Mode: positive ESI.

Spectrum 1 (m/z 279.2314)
107.0859	62% = C8H11+
109.1015	100% = C8H13+
121.1013	74% = C9H13+
123.1170	44% = C9H15+
127.1118	77%
135.1168	54% = C10H15+
149.0232	57%
149.0959	40% = C10H13O+
261.2214	46% = C18H29O+
279.2317	94% = C18H31O2+ (precursor)
C18H30O2, [M+H]+: FA 18:3 or an isomer (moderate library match). Double-bond position and branching are not determined. It comes off at 4.8 min.

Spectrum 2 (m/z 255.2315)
107.0859	68% = C8H11+
109.1014	47% = C8H13+
111.0807	32% = C7H11O+
121.1013	78% = C9H13+
125.0963	40% = C8H13O+
135.1168	100% = C10H15+
139.1118	38% = C9H15O+
149.1324	86%
163.1480	59%
219.2105	74%
Level 3: C16H30O2 | [M+H]+ | FA 16:1 or isomer. The chain is known only by its carbons and double bonds. It comes off at 5.1 min.

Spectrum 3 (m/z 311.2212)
107.0858	7% = C8H11+
109.1014	7% = C8H13+
121.1013	10%
123.1169	4%
125.0962	6% = C8H13O+
135.1168	8% = C10H15+
153.0909	4%
247.2053	7% = C17H27O+
275.2005	7% = C18H27O2+
293.2106	100% = C18H29O3+
Tentative: FA 18:3;O2 (C18H30O4, [M+H]+). It comes off at 5.1 min.

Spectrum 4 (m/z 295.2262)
107.0859	19% = C8H11+
109.1014	22% = C8H13+
127.1119	27%
133.1011	26% = C10H13+
147.1168	24% = C11H15+
165.1276	21% = C11H17O+
179.1429	100% = C12H19O+
249.2205	18% = C17H29O+
277.2159	69% = C18H29O2+
295.2264	88% = C18H31O3+ (precursor)
C18H30O3, [M+H]+: FA 18:3;O or an isomer (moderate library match). The places of the oxygens and of any double bond are not determined. It comes off at 5.2 min.

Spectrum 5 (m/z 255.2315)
107.0858	52% = C8H11+
109.1014	48% = C8H13+
121.1013	78% = C9H13+
125.0962	33% = C8H13O+
135.1168	100% = C10H15+
139.1115	40% = C9H15O+
149.1325	87%
153.1273	33% = C10H17O+
163.1479	56%
219.2104	72%
Tentative: FA 16:1 (C16H30O2, [M+H]+). The chain is known only by its carbons and double bonds. It comes off at 5.2 min.

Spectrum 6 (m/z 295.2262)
105.0701	30% = C8H9+
107.0858	50% = C8H11+
133.1012	47% = C10H13+
135.1168	27% = C10H15+
147.1167	38% = C11H15+
149.1325	27% = C11H17+
151.1115	100% = C10H15O+
161.1323	43% = C12H17+
249.2207	24% = C17H29O+
277.2158	99% = C18H29O2+
[M+H]+ of C18H30O3. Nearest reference: FA 18:3;O; the fit is partial. It comes off at 5.6 min.

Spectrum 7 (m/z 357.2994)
107.0858	30% = C8H11+
109.1015	52% = C8H13+
111.1170	22% = C8H15+
121.1013	100% = C9H13+
123.1168	23% = C9H15+
135.1167	87% = C10H15+
149.1324	43% = C11H17+
247.2417	68% = C18H31+
265.2521	53% = C18H33O+
339.2890	63% = C21H39O3+
Level 3: C21H40O4 | [M+H]+ | MG 18:1 or isomer. The chain is known only by its carbons and double bonds. It comes off at 5.7 min.

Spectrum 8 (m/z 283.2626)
107.0858	67% = C8H11+
109.1013	58% = C8H13+
111.1170	45% = C8H15+
121.1012	90% = C9H13+
125.0961	42% = C8H13O+
135.1167	100% = C10H15+
149.1323	90% = C11H17+
163.1479	55%
177.1636	41%
247.2417	62% = C18H31+
[M+H]+ of C18H34O2. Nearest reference: FA 18:1; the fit is partial. It comes off at 5.9 min.

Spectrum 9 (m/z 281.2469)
109.1014	100% = C8H13+
111.1170	47% = C8H15+
119.0856	44% = C9H11+
121.1013	41% = C9H13+
123.1169	45% = C9H15+
133.1011	63% = C10H13+
147.1167	55% = C11H15+
161.1323	49%
175.1481	34%
245.2259	73% = C18H29+
Level 3: C18H32O2 | [M+H]+ | FA 18:2 or isomer. Double-bond position and branching are not determined. It comes off at 6.1 min.

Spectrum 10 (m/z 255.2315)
107.0858	56% = C8H11+
109.1014	45% = C8H13+
121.1013	78% = C9H13+
125.0961	35% = C8H13O+
135.1168	100% = C10H15+
139.1116	46% = C9H15O+
149.1324	86%
153.1274	31% = C10H17O+
163.1480	56%
219.2105	63%
Level 3: C16H30O2 | [M+H]+ | FA 16:1 or isomer. Double-bond position and branching are not determined. It comes off at 6.5 min.

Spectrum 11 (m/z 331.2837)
109.1013	90% = C8H13+
111.1174	7% = C8H15+
123.1170	61% = C9H15+
137.1322	22% = C10H17+
151.1482	7% = C11H19+
239.2365	8% = C16H31O+
257.2477	23% = C16H33O2+
301.8849	6%
313.2741	100% = C19H37O3+
Level 3: C19H38O4 | [M+H]+ | MG 16:0 or isomer. Branching and the place of the chain on the backbone are not determined. It comes off at 6.5 min.

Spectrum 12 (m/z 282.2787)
100.0760	43% = C5H10NO+
109.1014	58% = C8H13+
111.1170	68% = C8H15+
114.0915	59% = C6H12NO+
121.1012	62% = C9H13+
135.1167	84% = C10H15+
149.1323	64% = C11H17+
247.2416	87% = C18H31+
265.2519	56% = C18H33O+
282.2786	100% = C18H36NO+ (precursor)
Tentative: FA 18:1 amide (C18H35NO, [M+H]+). The chain is known only by its carbons and double bonds. It comes off at 6.5 min.

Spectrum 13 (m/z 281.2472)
109.1014	60% = C8H13+
111.1171	50% = C8H15+
119.0856	37% = C9H11+
121.1013	40% = C9H13+
133.1011	65% = C10H13+
147.1167	52% = C11H15+
161.1323	49%
175.1479	43%
245.2260	100% = C18H29+
263.2365	41% = C18H31O+
C18H32O2, [M+H]+: FA 18:2 or an isomer (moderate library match). The chain is known only by its carbons and double bonds. It comes off at 6.6 min.

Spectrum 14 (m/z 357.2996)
107.0858	34% = C8H11+
109.1014	57% = C8H13+
111.1170	20% = C8H15+
121.1013	100% = C9H13+
123.1168	20% = C9H15+
135.1167	88% = C10H15+
149.1324	44% = C11H17+
247.2417	69% = C18H31+
265.2522	50% = C18H33O+
339.2890	50% = C21H39O3+
Tentative: MG 18:1 (C21H40O4, [M+H]+). The chain is known only by its carbons and double bonds. It comes off at 6.6 min.

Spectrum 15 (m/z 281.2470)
109.1015	84% = C8H13+
111.1170	57% = C8H15+
119.0859	45% = C9H11+
121.1013	43% = C9H13+
123.1171	44% = C9H15+
133.1009	62% = C10H13+
147.1166	60% = C11H15+
161.1326	54%
245.2261	100% = C18H29+
263.2364	50% = C18H31O+
[M+H]+ of C18H32O2. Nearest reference: FA 18:2; the fit is partial. Double-bond position and branching are not determined. It comes off at 6.7 min.

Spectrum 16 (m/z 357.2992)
107.0858	31% = C8H11+
109.1014	59% = C8H13+
111.1169	34% = C8H15+
121.1013	100% = C9H13+
123.1169	27% = C9H15+
135.1167	96% = C10H15+
149.1322	41% = C11H17+
247.2419	68% = C18H31+
265.2512	47% = C18H33O+
339.2892	47% = C21H39O3+
[M+H]+ of C21H40O4. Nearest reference: MG 18:1; the fit is partial. It comes off at 6.7 min.

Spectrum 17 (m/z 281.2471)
107.0856	33% = C8H11+
109.1013	100% = C8H13+
111.1171	36% = C8H15+
119.0857	33% = C9H11+
123.1169	52% = C9H15+
133.1012	42% = C10H13+
147.1164	43% = C11H15+
161.1323	31%
245.2257	50% = C18H29+
263.2369	37% = C18H31O+
[M+H]+ of C18H32O2. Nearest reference: FA 18:2; the fit is partial. Double-bond position and branching are not determined. It comes off at 6.9 min.

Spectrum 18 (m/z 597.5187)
109.1014	3%
115.0867	100% = C5H11N2O+
116.0708	5% = C5H10NO2+
141.0656	4% = C6H9N2O2+
159.0760	4% = C6H11N2O3+
319.2732	10%
337.2846	21% = C20H37N2O2+
338.2681	13% = C20H36NO3+
355.2953	12% = C20H39N2O3+
Level 3: C35H68N2O5 | [M+H]+ | CCCCCCCCCCCCCCC(=O)OC(CCCCCCC)CCCCCCC(=O)NC(CCCN)C(=O)O or isomer The spectrum does not place double bonds or branches. It comes off at 7.0 min.

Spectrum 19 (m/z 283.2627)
107.0858	57% = C8H11+
109.1014	56% = C8H13+
111.1170	40% = C8H15+
121.1012	72% = C9H13+
125.0960	37% = C8H13O+
135.1168	100% = C10H15+
149.1325	72% = C11H17+
163.1478	53%
177.1634	36%
247.2419	46% = C18H31+
Tentative: FA 18:1 (C18H34O2, [M+H]+). It comes off at 7.1 min.

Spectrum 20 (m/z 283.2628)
107.0858	61% = C8H11+
109.1014	48% = C8H13+
111.0806	42% = C7H11O+
111.1170	45% = C8H15+
121.1013	83% = C9H13+
135.1168	100% = C10H15+
139.1116	51% = C9H15O+
149.1322	83% = C11H17+
163.1480	44%
247.2417	55% = C18H31+
C18H34O2, [M+H]+: FA 18:1 or an isomer (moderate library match). It comes off at 7.2 min.

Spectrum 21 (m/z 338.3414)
109.1014	76% = C8H13+
111.1171	80% = C8H15+
114.0915	58% = C6H12NO+
121.1013	75% = C9H13+
135.1168	100% = C10H15+
149.1324	73% = C11H17+
163.1480	50% = C12H19+
303.3038	76% = C22H39+
321.3145	57% = C22H41O+
338.3419	84% = C22H44NO+ (precursor)
FA 22:1 amide, C22H43NO, [M+H]+ (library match). Double-bond position and branching are not determined. It comes off at 7.7 min.

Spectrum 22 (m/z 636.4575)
109.1015	25% = C8H13+
111.1172	11% = C8H15+
123.1170	26% = C9H15+
137.1322	7% = C10H17+
151.1479	4% = C11H19+
179.1788	5% = C13H23+
240.2319	4% = C15H30NO+
271.2269	5% = C16H31O3+
495.4401	100% = C31H59O4+
636.4481	4%
Level 3: PE 28:0 | C33H66NO8P | [M+H]+. Sum composition; the individual chains are not resolved. It comes off at 7.8 min.

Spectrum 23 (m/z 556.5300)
252.2686	19%
254.2482	8% = C16H32NO+
266.2834	41% = C18H36N+
268.2642	7%
270.2778	35%
284.2948	49% = C18H38NO+
326.3036	6%
502.5002	6%
520.5079	50% = C34H66NO2+
538.5190	100% = C34H68NO3+
C34H69NO4, [M+H]+: Cer 34:0;O3 or an isomer (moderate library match). Sum composition; the individual chains are not resolved. It comes off at 8.4 min.

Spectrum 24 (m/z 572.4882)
109.1014	42% = C8H13+
127.1118	88% = C8H15O+
137.1325	13% = C10H17+
155.1429	77% = C10H19O+
183.1742	27% = C12H23O+
327.2527	48% = C19H35O4+
355.2837	82% = C21H39O4+
383.3151	100% = C23H43O4+
411.3463	79% = C25H47O4+
439.3772	19% = C27H51O4+
[M+NH4]+ of TG 30:0, C33H62O6 (rule-based lipid annotation). It comes off at 8.8 min.

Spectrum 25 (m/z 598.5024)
109.1012	23% = C8H13+
121.1014	29% = C9H13+
135.1169	26% = C10H15+
155.1425	27% = C10H19O+
299.2207	100% = C17H31O4+
325.2352	56%
327.2537	20% = C19H35O4+
383.3134	21%
409.3288	25%
493.4264	47% = C31H57O4+
Level 3: TG 32:1 | C35H64O6 | [M+NH4]+. Only the total of carbons and double bonds is known. It comes off at 9.0 min.

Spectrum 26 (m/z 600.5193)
109.1015	41% = C8H13+
127.1118	51% = C8H15O+
137.1324	12% = C10H17+
155.1428	76% = C10H19O+
183.1743	32% = C12H23O+
327.2513	10% = C19H35O4+
355.2840	49% = C21H39O4+
383.3152	79% = C23H43O4+
411.3462	100% = C25H47O4+
439.3778	45% = C27H51O4+
triacylglycerol; TG 32:0; C35H66O6; [M+NH4]+. It comes off at 9.1 min.

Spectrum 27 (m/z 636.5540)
107.0858	7% = C8H11+
109.1015	20% = C8H13+
121.1013	21% = C9H13+
123.1171	15% = C9H15+
135.1169	15% = C10H15+
149.1324	7% = C11H17+
245.2256	7% = C18H29+
337.2734	70% = C21H37O3+
339.2891	100% = C21H39O3+
341.3046	13% = C21H41O3+
diacylglycerol; DG 18:1_18:2; C39H70O5; [M+NH4]+. Chain lengths come from the fragments; sn-positions and double-bond positions are open. It comes off at 9.1 min.

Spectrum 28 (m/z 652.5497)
109.1014	42% = C8H13+
121.1012	19% = C9H13+
127.1117	27% = C8H15O+
135.1169	32% = C10H15+
183.1742	25% = C12H23O+
353.2681	28% = C21H37O4+
355.2835	100% = C21H39O4+
435.3453	46% = C27H47O4+
491.4077	26% = C31H55O4+
519.4398	46% = C33H59O4+
[M+NH4]+ of TG 36:2, C39H70O6 (rule-based lipid annotation). Sum composition; the individual chains are not resolved. It comes off at 9.2 min.

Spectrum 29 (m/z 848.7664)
107.0860	9% = C8H11+
109.1015	34% = C8H13+
121.1014	11% = C9H13+
123.1171	27% = C9H15+
135.1170	10% = C10H15+
137.1324	10% = C10H17+
239.2364	22% = C16H31O+
263.2362	11% = C18H31O+
551.5015	56% = C35H67O4+
575.5032	100% = C37H67O4+
Level 3: TG 50:2 | C53H98O6 | [M+NH4]+. It comes off at 9.3 min.

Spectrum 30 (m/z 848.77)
109.1014	39% = C8H13+
123.1167	22% = C9H15+
133.1012	9% = C10H13+
137.1320	14% = C10H17+
149.1321	9% = C11H17+
239.2365	26% = C16H31O+
263.2364	13% = C18H31O+
313.2741	10% = C19H37O3+
551.5026	52% = C35H67O4+
575.5024	100% = C37H67O4+
triacylglycerol; TG 50:2; C53H98O6; [M+NH4]+. Sum composition; the individual chains are not resolved. It comes off at 9.4 min.

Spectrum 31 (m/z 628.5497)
109.1014	43% = C8H13+
127.1119	21% = C8H15O+
137.1323	20% = C10H17+
155.1430	73% = C10H19O+
183.1740	28% = C12H23O+
355.2840	25% = C21H39O4+
383.3150	70% = C23H43O4+
411.3458	74% = C25H47O4+
439.3779	100% = C27H51O4+
467.4101	23% = C29H55O4+
[M+NH4]+ of TG 34:0, C37H70O6 (rule-based lipid annotation). Only the total of carbons and double bonds is known. It comes off at 9.5 min.

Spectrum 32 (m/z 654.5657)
109.1015	53% = C8H13+
121.1013	20% = C9H13+
127.1119	75% = C8H15O+
155.1429	64% = C10H19O+
355.2839	100% = C21H39O4+
383.3151	23% = C23H43O4+
411.3455	23% = C25H47O4+
437.3606	24% = C27H49O4+
465.3937	82% = C29H53O4+
493.4240	70% = C31H57O4+
[M+NH4]+ of TG 36:1, C39H72O6 (rule-based lipid annotation). It comes off at 9.5 min.

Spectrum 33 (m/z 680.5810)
109.1016	69% = C8H13+
121.1015	39% = C9H13+
127.1120	32% = C8H15O+
135.1170	58% = C10H15+
155.1430	37% = C10H19O+
381.2989	80% = C23H41O4+
383.3150	100% = C23H43O4+
437.3619	35% = C27H49O4+
491.4081	46% = C31H55O4+
547.4711	48% = C35H63O4+
[M+NH4]+ of TG 38:2, C41H74O6 (rule-based lipid annotation). Only the total of carbons and double bonds is known. It comes off at 9.5 min.

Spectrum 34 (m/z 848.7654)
109.1016	35% = C8H13+
111.1170	5% = C8H15+
121.1012	12% = C9H13+
123.1171	30% = C9H15+
137.1324	16% = C10H17+
175.1484	6% = C13H19+
239.2362	27% = C16H31O+
263.2361	16% = C18H31O+
551.5027	59% = C35H67O4+
575.5028	100% = C37H67O4+
Level 3: TG 50:2 | C53H98O6 | [M+NH4]+. It comes off at 9.6 min.

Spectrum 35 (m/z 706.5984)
109.1014	43% = C8H13+
121.1015	38% = C9H13+
135.1168	30% = C10H15+
254.2840	28% = C17H36N+
282.3145	31% = C19H40N+
407.3155	93% = C25H43O4+
409.3303	100% = C25H45O4+
492.5472	29%
510.5605	26% = C34H72NO+
601.5184	35% = C39H69O4+
The ion is best explained as C43H80NO6+. It comes off at 9.6 min.

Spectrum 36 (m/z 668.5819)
109.1015	31% = C8H13+
111.1169	14% = C8H15+
123.1168	17% = C9H15+
135.1170	9% = C10H15+
137.1323	10% = C10H17+
265.2521	16% = C18H33O+
369.2993	100% = C22H41O4+
409.3317	45% = C25H45O4+
535.4710	11% = C34H63O4+
563.5024	31% = C36H67O4+
triacylglycerol; TG 37:1; C40H74O6; [M+NH4]+. Sum composition; the individual chains are not resolved. It comes off at 9.8 min.

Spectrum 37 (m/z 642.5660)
109.1014	41% = C8H13+
111.1171	15% = C8H15+
123.1170	28% = C9H15+
137.1324	16% = C10H17+
355.2836	30% = C21H39O4+
369.2992	100% = C22H41O4+
383.3148	75% = C23H43O4+
397.3306	42% = C24H45O4+
509.4546	22% = C32H61O4+
537.4871	50% = C34H65O4+
Lipid: TG 35:0 (C38H72O6, [M+NH4]+). Sum composition; the individual chains are not resolved. It comes off at 9.8 min.

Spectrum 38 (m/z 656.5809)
109.1014	59% = C8H13+
127.1114	22% = C8H15O+
137.1324	34% = C10H17+
155.1430	86% = C10H19O+
183.1742	47% = C12H23O+
383.3151	90% = C23H43O4+
411.3464	93% = C25H47O4+
439.3773	89% = C27H51O4+
467.4093	100% = C29H55O4+
588.5518	28%
Level 3: TG 36:0 | C39H74O6 | [M+NH4]+. Sum composition; the individual chains are not resolved. It comes off at 10.0 min.

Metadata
Listed for the study as a whole: Homo sapiens, Felis catus
MS platform: qExactive
This injection: extract: 70% methanol swab extract; method: C18 reversed phase, positive mode, QExactive, data-dependent MS/MS
Project: Fermentation Festival Samples GNPS
Keywords: Fermentation
